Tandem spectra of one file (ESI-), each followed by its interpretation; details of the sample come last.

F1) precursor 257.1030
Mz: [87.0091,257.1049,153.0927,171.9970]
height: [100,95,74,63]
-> The ion is C12H17O6-. tR 26.8 min. CE 30.
Peaks:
87.0091 C3H3O3- (loss of C9H14O3)
153.0927 C9H13O2- (loss of C3H4O4)
257.1049 C12H17O6- precursor

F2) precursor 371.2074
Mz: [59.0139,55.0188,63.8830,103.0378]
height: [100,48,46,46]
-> The ion is C19H31O7-. tR 26.9 min. CE 30.
Peaks:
55.0188 C3H3O-
59.0139 C2H3O2-

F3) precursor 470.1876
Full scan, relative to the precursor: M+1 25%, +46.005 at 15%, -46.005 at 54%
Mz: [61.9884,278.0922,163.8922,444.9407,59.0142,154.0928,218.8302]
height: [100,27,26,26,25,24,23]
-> Unassigned. tR 26.9 min. CE 30.

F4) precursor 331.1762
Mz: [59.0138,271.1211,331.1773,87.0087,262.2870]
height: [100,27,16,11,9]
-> The ion is C16H27O7-. tR 26.9 min. CE 30.
Peaks:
59.0138 C2H3O2-
87.0087 C3H3O3-
331.1773 C16H27O7- precursor

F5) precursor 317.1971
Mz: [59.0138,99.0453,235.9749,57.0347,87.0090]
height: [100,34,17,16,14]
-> The ion is C16H29O6-. tR 26.9 min. CE 30.
Peaks:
57.0347 C3H5O-
59.0138 C2H3O2-
87.0090 C3H3O3-
99.0453 C5H7O2-

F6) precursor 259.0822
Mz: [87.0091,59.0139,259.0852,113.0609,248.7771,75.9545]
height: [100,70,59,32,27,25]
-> The ion is C11H15O7-. tR 26.9 min. CE 30.
Peaks:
59.0139 C2H3O2-
87.0091 C3H3O3- (loss of C8H12O4)
113.0609 C6H9O2- (loss of C5H6O5)
259.0852 C11H15O7- precursor
Possible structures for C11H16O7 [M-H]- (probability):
CC(=O)OC1C(C)OC(O)(C(C)=O)C1(O)C(C)=O: 0.09
CC(=O)C1(O)OC(C)C(O)(C(C)=O)C1(O)C(C)=O: 0.06
CC(=O)OC1C(C)OC(O)(C(C)=O)C1OC(C)=O: 0.05
other: 0.80

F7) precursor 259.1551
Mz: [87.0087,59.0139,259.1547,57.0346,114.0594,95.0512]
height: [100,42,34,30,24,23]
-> The ion is C13H23O5-. tR 26.9 min. CE 30.
Peaks:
57.0346 C3H5O-
59.0139 C2H3O2-
87.0087 C3H3O3- (loss of C10H20O2)
95.0512 C6H7O- (loss of C7H16O4)
259.1547 C13H23O5- precursor

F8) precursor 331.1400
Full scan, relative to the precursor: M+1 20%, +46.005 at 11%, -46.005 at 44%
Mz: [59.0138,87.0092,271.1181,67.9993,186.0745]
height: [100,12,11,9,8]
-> The ion is C15H23O8-. tR 26.9 min. CE 30.
Peaks:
59.0138 C2H3O2-
87.0092 C3H3O3-
271.1181 C13H19O6- (loss of C2H4O2)

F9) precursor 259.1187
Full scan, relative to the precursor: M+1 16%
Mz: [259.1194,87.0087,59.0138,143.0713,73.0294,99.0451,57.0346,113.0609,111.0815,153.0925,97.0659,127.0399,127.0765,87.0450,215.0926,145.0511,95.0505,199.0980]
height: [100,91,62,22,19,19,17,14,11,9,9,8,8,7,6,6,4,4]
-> The ion is C12H19O6-. tR 26.9 min. CE 30.
Peaks:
57.0346 C3H5O-
59.0138 C2H3O2-
73.0294 C3H5O2- (loss of C9H14O4)
87.0087 C3H3O3- (loss of C9H16O3)
87.0450 C4H7O2- (loss of C8H12O4)
95.0505 C6H7O- (loss of C6H12O5)
97.0659 C6H9O- (loss of C6H10O5)
99.0451 C5H7O2- (loss of C7H12O4)
111.0815 C7H11O- (loss of C5H8O5)
113.0609 C6H9O2- (loss of C6H10O4)
127.0399 C6H7O3- (loss of C6H12O3)
127.0765 C7H11O2- (loss of C5H8O4)
143.0713 C7H11O3- (loss of C5H8O3)
145.0511 C6H9O4- (loss of C6H10O2)
153.0925 C9H13O2- (loss of C3H6O4)
199.0980 C10H15O4- (loss of C2H4O2)
215.0926 C10H15O5- (loss of C2H4O)
259.1194 C12H19O6- precursor

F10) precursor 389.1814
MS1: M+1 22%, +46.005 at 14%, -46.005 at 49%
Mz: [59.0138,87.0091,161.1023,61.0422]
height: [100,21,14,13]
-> The ion is C18H29O9-. tR 27.0 min. CE 30.
Peaks:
59.0138 C2H3O2-
87.0091 C3H3O3-

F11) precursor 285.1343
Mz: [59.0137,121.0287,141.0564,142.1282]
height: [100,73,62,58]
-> The ion is C14H21O6-. tR 27.0 min. CE 30.
Peaks:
59.0137 C2H3O2-
121.0287 C7H5O2- (loss of C7H16O4)
141.0564 C7H9O3- (loss of C7H12O3)

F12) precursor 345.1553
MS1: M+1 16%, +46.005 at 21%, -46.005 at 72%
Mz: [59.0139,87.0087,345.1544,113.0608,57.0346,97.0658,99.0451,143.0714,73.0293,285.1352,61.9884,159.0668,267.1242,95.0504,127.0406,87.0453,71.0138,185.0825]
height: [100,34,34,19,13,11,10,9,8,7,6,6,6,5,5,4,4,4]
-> The ion is C16H25O8-. tR 27.0 min. CE 30.
Peaks:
57.0346 C3H5O-
59.0139 C2H3O2-
73.0293 C3H5O2-
87.0087 C3H3O3-
87.0453 C4H7O2-
95.0504 C6H7O-
97.0658 C6H9O-
99.0451 C5H7O2-
113.0608 C6H9O2-
127.0406 C6H7O3-
143.0714 C7H11O3-
159.0668 C7H11O4- (loss of C9H14O4)
267.1242 C14H19O5- (loss of C2H6O3)
285.1352 C14H21O6- (loss of C2H4O2)
345.1544 C16H25O8- precursor

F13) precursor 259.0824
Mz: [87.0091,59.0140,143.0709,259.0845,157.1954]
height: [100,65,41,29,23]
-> The ion is C11H15O7-. tR 27.0 min. CE 30.
Peaks:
59.0140 C2H3O2-
87.0091 C3H3O3- (loss of C8H12O4)
143.0709 C7H11O3- (loss of C4H4O4)
259.0845 C11H15O7- precursor

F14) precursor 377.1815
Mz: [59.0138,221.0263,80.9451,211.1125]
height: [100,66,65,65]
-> The ion is C17H29O9-. tR 27.0 min. CE 30.
Peaks:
59.0138 C2H3O2-
211.1125 C15H15O- (loss of C2H14O8)

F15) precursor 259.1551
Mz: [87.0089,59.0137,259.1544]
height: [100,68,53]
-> The ion is C13H23O5-. tR 27.0 min. CE 30.
Peaks:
59.0137 C2H3O2-
87.0089 C3H3O3- (loss of C10H20O2)
259.1544 C13H23O5- precursor

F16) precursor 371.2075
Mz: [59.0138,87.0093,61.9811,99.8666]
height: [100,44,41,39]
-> The ion is C19H31O7-. tR 27.0 min. CE 30.
Peaks:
59.0138 C2H3O2-
87.0093 C3H3O3-

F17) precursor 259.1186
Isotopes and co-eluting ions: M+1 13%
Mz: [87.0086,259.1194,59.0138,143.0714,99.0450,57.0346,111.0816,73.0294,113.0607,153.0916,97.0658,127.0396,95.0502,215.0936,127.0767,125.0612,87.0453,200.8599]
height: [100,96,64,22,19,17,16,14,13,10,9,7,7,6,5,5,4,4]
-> The ion is C12H19O6-. tR 27.0 min. CE 30.
Peaks:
57.0346 C3H5O-
59.0138 C2H3O2-
73.0294 C3H5O2- (loss of C9H14O4)
87.0086 C3H3O3- (loss of C9H16O3)
87.0453 C4H7O2- (loss of C8H12O4)
95.0502 C6H7O- (loss of C6H12O5)
97.0658 C6H9O- (loss of C6H10O5)
99.0450 C5H7O2- (loss of C7H12O4)
111.0816 C7H11O- (loss of C5H8O5)
113.0607 C6H9O2- (loss of C6H10O4)
125.0612 C7H9O2- (loss of C5H10O4)
127.0396 C6H7O3- (loss of C6H12O3)
127.0767 C7H11O2- (loss of C5H8O4)
143.0714 C7H11O3- (loss of C5H8O3)
153.0916 C9H13O2- (loss of C3H6O4)
259.1194 C12H19O6- precursor

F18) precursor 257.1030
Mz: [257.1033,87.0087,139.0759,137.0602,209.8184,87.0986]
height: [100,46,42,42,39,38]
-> The ion is C12H17O6-. tR 27.0 min. CE 30.
Peaks:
87.0087 C3H3O3- (loss of C9H14O3)
137.0602 C8H9O2- (loss of C4H8O4)
139.0759 C8H11O2- (loss of C4H6O4)
257.1033 C12H17O6- precursor

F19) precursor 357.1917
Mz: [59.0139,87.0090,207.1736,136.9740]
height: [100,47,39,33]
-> The ion is C18H29O7-. tR 27.0 min. CE 30.
Peaks:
59.0139 C2H3O2-
87.0090 C3H3O3-

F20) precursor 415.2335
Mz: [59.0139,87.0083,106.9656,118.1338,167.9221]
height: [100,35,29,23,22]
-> The ion is C21H35O8-. tR 27.0 min. CE 30.
Peaks:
59.0139 C2H3O2-
87.0083 C3H3O3-

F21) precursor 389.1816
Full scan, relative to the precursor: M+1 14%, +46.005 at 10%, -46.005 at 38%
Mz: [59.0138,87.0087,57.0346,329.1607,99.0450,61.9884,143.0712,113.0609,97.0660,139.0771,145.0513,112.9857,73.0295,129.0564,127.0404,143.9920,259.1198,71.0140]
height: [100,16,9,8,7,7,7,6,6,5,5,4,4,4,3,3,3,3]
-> The ion is C18H29O9-. tR 27.0 min. CE 30.
Peaks:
57.0346 C3H5O-
59.0138 C2H3O2-
73.0295 C3H5O2-
87.0087 C3H3O3-
97.0660 C6H9O-
99.0450 C5H7O2-
113.0609 C6H9O2-
139.0771 C8H11O2-
143.0712 C7H11O3-
145.0513 C6H9O4-
329.1607 C16H25O7- (loss of C2H4O2)

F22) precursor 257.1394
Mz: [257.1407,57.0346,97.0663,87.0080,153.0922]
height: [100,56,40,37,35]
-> The ion is C13H21O5-. tR 27.0 min. CE 30.
Peaks:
57.0346 C3H5O-
87.0080 C3H3O3- (loss of C10H18O2)
97.0663 C6H9O- (loss of C7H12O4)
153.0922 C9H13O2- (loss of C4H8O3)
257.1407 C13H21O5- precursor

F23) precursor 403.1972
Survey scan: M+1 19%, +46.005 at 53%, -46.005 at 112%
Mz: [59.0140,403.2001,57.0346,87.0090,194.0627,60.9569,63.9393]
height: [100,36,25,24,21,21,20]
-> The ion is C19H31O9-. tR 27.1 min. CE 30.
Peaks:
57.0346 C3H5O-
59.0140 C2H3O2-
87.0090 C3H3O3-
403.2001 C19H31O9- precursor

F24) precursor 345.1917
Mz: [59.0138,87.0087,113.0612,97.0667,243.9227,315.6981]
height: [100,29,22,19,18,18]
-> The ion is C17H29O7-. tR 27.1 min. CE 30.
Peaks:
59.0138 C2H3O2-
87.0087 C3H3O3-
97.0667 C6H9O-
113.0612 C6H9O2-

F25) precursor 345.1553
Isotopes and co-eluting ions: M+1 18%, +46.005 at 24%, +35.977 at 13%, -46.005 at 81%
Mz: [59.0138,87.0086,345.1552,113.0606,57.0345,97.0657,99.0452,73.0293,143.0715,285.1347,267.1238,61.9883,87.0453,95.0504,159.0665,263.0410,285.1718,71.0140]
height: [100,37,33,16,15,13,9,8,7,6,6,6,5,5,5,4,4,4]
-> The ion is C16H25O8-. tR 27.1 min. CE 30.
Peaks:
57.0345 C3H5O-
59.0138 C2H3O2-
73.0293 C3H5O2-
87.0086 C3H3O3-
87.0453 C4H7O2-
95.0504 C6H7O-
97.0657 C6H9O-
99.0452 C5H7O2-
113.0606 C6H9O2-
143.0715 C7H11O3-
159.0665 C7H11O4- (loss of C9H14O4)
267.1238 C14H19O5- (loss of C2H6O3)
285.1347 C14H21O6- (loss of C2H4O2)
345.1552 C16H25O8- precursor

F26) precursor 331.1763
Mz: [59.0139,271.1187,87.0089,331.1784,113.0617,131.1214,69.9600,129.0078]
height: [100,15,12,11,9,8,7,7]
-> The ion is C16H27O7-. tR 27.1 min. CE 30.
Peaks:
59.0139 C2H3O2-
87.0089 C3H3O3-
113.0617 C6H9O2-
271.1187 C13H19O6- (loss of C3H8O)
331.1784 C16H27O7- precursor

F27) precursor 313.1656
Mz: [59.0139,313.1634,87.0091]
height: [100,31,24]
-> The ion is C16H25O6-. tR 27.1 min. CE 30.
Peaks:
59.0139 C2H3O2-
87.0091 C3H3O3-
313.1634 C16H25O6- precursor

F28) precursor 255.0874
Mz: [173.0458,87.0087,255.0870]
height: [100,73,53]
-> The ion is C12H15O6-. tR 27.1 min. CE 30.
Peaks:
87.0087 C3H3O3- (loss of C9H12O3)
173.0458 C7H9O5- (loss of C5H6O)
255.0870 C12H15O6- precursor

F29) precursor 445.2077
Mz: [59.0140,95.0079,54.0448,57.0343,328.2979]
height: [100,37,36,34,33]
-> The ion is C21H33O10-. tR 27.1 min. CE 30.
Peaks:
57.0343 C3H5O-
59.0140 C2H3O2-

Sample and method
Organism or sample type: Caenorhabditis elegans
Mass spectrometer: Thermo Orbitrap ID-X Tribrid
This injection: time: day 1 adult; method: negative mode lipidomics, C18; material: whole worms (day 1 adults); genotype: osm-8(dr170) mutant; medium: NGM plates with OP50, 51 mM NaCl; sample source: C.Elegans tissue
Project: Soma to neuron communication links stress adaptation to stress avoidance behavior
